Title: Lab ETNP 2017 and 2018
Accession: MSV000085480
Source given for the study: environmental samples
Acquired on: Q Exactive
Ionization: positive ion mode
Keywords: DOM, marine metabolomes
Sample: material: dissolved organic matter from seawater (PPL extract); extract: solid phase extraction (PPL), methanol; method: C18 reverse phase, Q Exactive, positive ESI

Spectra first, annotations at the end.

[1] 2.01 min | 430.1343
[259.097, 30] C15H15O4+ (C3H9NO7 lost)
[285.112, 28] C17H17O4+ (CH7NO7 lost)
[303.086, 31] C16H15O6+ (C2H9NO5 lost)
[321.097, 26] C16H17O7+ (C2H7NO4 lost)
[331.081, 44] C17H15O7+ (CH9NO4 lost)
[331.117, 25]
[349.092, 65] C17H17O8+ (CH7NO3 lost)
[359.076, 34] C18H15O8+ (H9NO3 lost)
[359.114, 30]
[367.102, 47] C17H19O9+ (CH5NO2 lost)
[377.084, 62]
[377.130, 41]
[395.096, 100] C18H19O10+ (H2O + NH3 lost)
[413.111, 33]
[2] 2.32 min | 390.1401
[203.071, 24] C12H11O3+ (C4H13NO7 lost)
[245.081, 25] C14H13O4+ (C2H11NO6 lost)
[247.097, 24] C14H15O4+ (C2H9NO6 lost)
[263.092, 27] C14H15O5+ (C2H9NO5 lost)
[281.102, 25] C14H17O6+ (C2H7NO4 lost)
[291.086, 51] C15H15O6+ (CH9NO4 lost)
[309.097, 74] C15H17O7+ (CH7NO3 lost)
[319.081, 37] C16H15O7+ (H9NO3 lost)
[327.106, 38] C15H19O8+ (CH5NO2 lost)
[337.092, 81] C16H17O8+ (2 H2O + NH3 lost)
[337.129, 30]
[355.102, 100] C16H19O9+ (H2O + NH3 lost)
[372.158, 36]
[373.111, 25]
[3] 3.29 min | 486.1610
[283.097, 31]
[313.107, 32] C18H17O5+ (C3H11NO7 lost)
[331.117, 30] C18H19O6+ (C3H9NO6 lost)
[341.103, 31] C19H17O6+ (C2H11NO6 lost)
[359.112, 40] C19H19O7+ (C2H9NO5 lost)
[369.134, 32]
[377.125, 32] C19H21O8+ (C2H7NO4 lost)
[387.104, 58]
[387.145, 31]
[405.116, 84] C20H21O9+ (CH7NO3 lost)
[423.129, 57] C20H23O10+ (CH5NO2 lost)
[433.104, 72]
[451.121, 100] C21H23O11+ (H2O + NH3 lost)
[469.128, 43]
[4] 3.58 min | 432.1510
[305.102, 44] C16H17O6+ (C2H9NO5 lost)
[319.118, 39] C17H19O6+ (CH7NO5 lost)
[323.112, 37] C16H19O7+ (C2H7NO4 lost)
[333.096, 54] C17H17O7+ (CH9NO4 lost)
[333.133, 63]
[337.091, 45] C16H17O8+ (C2H9NO3 lost)
[351.108, 100] C17H19O8+ (CH7NO3 lost)
[351.144, 42]
[361.130, 56]
[369.116, 63]
[379.102, 82] C18H19O9+ (2 H2O + NH3 lost)
[379.140, 76]
[397.112, 96] C18H21O10+ (H2O + NH3 lost)
[397.151, 66]
[5] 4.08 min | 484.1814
[297.112, 33]
[325.106, 33] C19H17O5+ (C3H13NO6 lost)
[343.118, 33] C19H19O6+ (C3H11NO5 lost)
[371.113, 30] C20H19O7+ (C2H11NO4 lost)
[385.126, 44]
[389.124, 34] C20H21O8+ (C2H9NO3 lost)
[403.138, 61] C21H23O8+ (CH7NO3 lost)
[413.123, 30] C22H21O8+ (H9NO3 lost)
[421.155, 34]
[431.127, 80]
[431.188, 33]
[449.143, 100] C22H25O10+ (H2O + NH3 lost)
[466.173, 32] C22H28NO10+ (H2O lost)
[467.158, 47]
[6] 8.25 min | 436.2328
[81.070, 100] C6H9+
[199.112, 12] C14H15O+
[275.127, 22] C16H19O4+ (C7H15NO3 lost)
[281.153, 11]
[295.169, 25] C20H23O2+ (C3H11NO5 lost)
[321.132, 22] C17H21O6+ (C6H13NO lost)
[341.175, 30] C21H25O4+ (C2H9NO3 lost)
[355.190, 48] C22H27O4+ (CH7NO3 lost)
[373.202, 40] C22H29O5+ (CH5NO2 lost)
[383.185, 23] C23H27O5+ (2 H2O + NH3 lost)
[387.182, 24]
[401.197, 68] C23H29O6+ (H2O + NH3 lost)
[419.167, 25]
[419.208, 35] C23H31O7+ (NH3 lost)
[7] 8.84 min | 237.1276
[91.054, 7] C7H7+ (C10H10O lost)
[103.054, 27] C8H7+ (C9H10O lost)
[131.049, 69] C9H7O+ (C8H10 lost)
[131.086, 49] C10H11+ (C7H6O lost)
[159.080, 44] C11H11O+ (C6H6 lost)
[160.069, 7]
[179.086, 9] C14H11+ (C3H6O lost)
[194.109, 23] C15H14+•
[195.117, 11] C15H15+ (C2H2O lost)
[204.094, 9]
[209.132, 43] C16H17+ (CO lost)
[219.117, 100] C17H15+ (H2O lost)
[222.104, 13] C16H14O+•
[237.128, 90] C17H17O+ (precursor)
[8] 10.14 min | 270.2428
[81.070, 14] C6H9+ (C10H23NO2 lost)
[83.086, 8] C6H11+ (C10H21NO2 lost)
[93.070, 4] C7H9+ (C9H23NO2 lost)
[95.086, 15] C7H11+ (C9H21NO2 lost)
[97.101, 6] C7H13+ (C9H19NO2 lost)
[107.085, 4] C8H11+ (C8H21NO2 lost)
[109.101, 6] C8H13+ (C8H19NO2 lost)
[121.101, 12] C9H13+ (C7H19NO2 lost)
[123.117, 4] C9H15+ (C7H17NO2 lost)
[135.117, 5] C10H15+ (C6H17NO2 lost)
[203.179, 4] C15H23+ (CH9NO2 lost)
[238.216, 29] C15H28NO+ (CH4O lost)
[253.216, 5] C16H29O2+ (NH3 lost)
[270.243, 100] C16H32NO2+ (precursor)
[9] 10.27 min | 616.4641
[85.101, 22] C6H13+
[87.044, 9] C4H7O2+
[89.060, 100] C4H9O2+
[117.091, 8] C6H13O2+
[133.086, 54] C6H13O3+
[177.112, 15] C8H17O4+
[229.217, 8] C14H29O2+
[599.437, 7] C30H63O11+ (NH3 lost)
[10] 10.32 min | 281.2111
[81.070, 6] C6H9+
[95.086, 6] C7H11+ (C10H18O3 lost)
[107.086, 6] C8H11+ (C9H18O3 lost)
[109.101, 9] C8H13+ (C9H16O3 lost)
[121.101, 5] C9H13+ (C8H16O3 lost)
[133.101, 6] C10H13+ (C7H16O3 lost)
[147.117, 10] C11H15+ (C6H14O3 lost)
[165.127, 7] C11H17O+ (C6H12O2 lost)
[203.179, 21] C15H23+ (C2H6O3 lost)
[213.164, 14]
[221.190, 19] C15H25O+ (C2H4O2 lost)
[231.174, 18] C16H23O+ (CH6O2 lost)
[249.185, 100] C16H25O2+ (CH4O lost)
[263.144, 6]
[11] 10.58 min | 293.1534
[81.070, 9] C6H9+
[95.086, 6] C7H11+ (C13H10O2 lost)
[121.101, 6] C9H13+ (C11H8O2 lost)
[251.142, 6] C18H19O+ (C2H2O lost)
[263.107, 6] C18H15O2+ (C2H6 lost)
[265.158, 3] C19H21O+ (CO lost)
[278.130, 73] C19H18O2+•
[293.153, 100] C20H21O2+ (precursor)
[12] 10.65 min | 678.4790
[85.101, 16] C6H13+
[87.044, 17] C4H7O2+
[89.060, 100] C4H9O2+
[121.065, 20] C8H9O+
[133.086, 65] C6H13O3+
[147.080, 12] C10H11O+
[149.096, 5] C10H13O+
[165.092, 6] C10H13O2+
[177.112, 22] C8H17O4+
[184.073, 32]
[191.107, 4] C12H15O2+
[247.206, 17] C17H27O+
[291.231, 34] C19H31O2+
[335.258, 4] C21H35O3+
[13] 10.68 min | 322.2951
[80.948, 6]
[83.086, 5] C6H11+
[85.101, 24] C6H13+
[89.060, 88]
[123.117, 7] C9H15+ (C8H25NO4 lost)
[133.086, 26]
[151.097, 100] C6H15O4+ (C11H25N lost)
[155.143, 7] C10H19O+ (C7H21NO3 lost)
[185.154, 23]
[192.138, 6]
[245.191, 6]
[290.211, 6]
[304.227, 18]
[305.268, 20] C17H37O4+ (NH3 lost)
[14] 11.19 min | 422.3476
[85.101, 7] C6H13+
[87.044, 100] C4H7O2+
[89.060, 11]
[133.086, 4]
[156.139, 30] C9H18NO+
[195.123, 12] C8H19O5+
[15] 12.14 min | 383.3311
[81.070, 19] C6H9+
[95.086, 44] C7H11+
[109.101, 20] C8H13+
[121.101, 19] C9H13+
[123.117, 14] C9H15+
[133.101, 15] C10H13+
[145.101, 15] C11H13+
[147.117, 15] C11H15+
[157.101, 19] C12H13+
[159.116, 25] C12H15+
[175.112, 23] C12H15O+
[253.195, 15] C19H25+ (C8H18O lost)
[365.320, 51] C27H41+ (H2O lost)
[383.331, 100] C27H43O+ (precursor)

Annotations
1 (430.1343): Likely formula C18H20O11 ([M+NH4]+, ion C18H24NO11+). Estimated probability 0.91.
2 (390.1401): Likely formula C16H20O10 ([M+NH4]+, ion C16H24NO10+). Estimated probability 0.98.
3 (486.1610): Ion formula C21H28NO12+; adduct and structure open.
4 (432.1510): Likely formula C18H22O11 ([M+NH4]+, ion C18H26NO11+).
5 (484.1814): Ion formula C22H30NO11+; adduct and structure open.
6 (436.2328): Likely formula C23H30O7 ([M+NH4]+, ion C23H34NO7+).
7 (237.1276): Ion formula C17H17O+; adduct and structure open. Estimated probability 1.00.
8 (270.2428): Ion formula C16H32NO2+; adduct and structure open. Estimated probability 1.00.
9 (616.4641): Level 3: related to the [M+NH4]+ ion of Polidocanol, CCCCCCCCCCCCOCCOCCOCCOCCOCCOCCOCCOCCOCCO, with +O (+15.9949 Da). Likely C30H62O11, observed as [M+NH4]+. Treat the relationship as a lead only.
10 (281.2111): Level 3: related to the [M+H]+ ion of Methyl jasmonate, CCC=CCC1C(=O)CCC1CC(=O)OC, with +C4H8 (+56.0626 Da). So [M+H]+ of C17H28O3. Treat the relationship as a lead only.
11 (293.1534): Ion formula C20H21O2+; adduct and structure open.
12 (678.4790): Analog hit: Nonoxynol-9 | CCCCCCCCCc1ccc(OCCOCCOCCOCCOCCOCCOCCOCCOCCO)cc1 | [M+NH4]+ | delta +44.0262 | +C2H4O. So [M+NH4]+ of C35H64O11. The scaffold is a hypothesis.
13 (322.2951): Likely formula C17H36O4 ([M+NH4]+, ion C17H40NO4+). Estimated probability 0.93.
Chance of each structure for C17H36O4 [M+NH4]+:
2-[2-(2-undecoxyethoxy)ethoxy]ethanol, CCCCCCCCCCCOCCOCCOCCO 47%
something else 53%
14 (422.3476): Ion formula C22H48NO6+; adduct and structure open. Estimated probability 0.94.
15 (383.3311): Ion formula C27H43O+; adduct and structure open. Estimated probability 1.00.
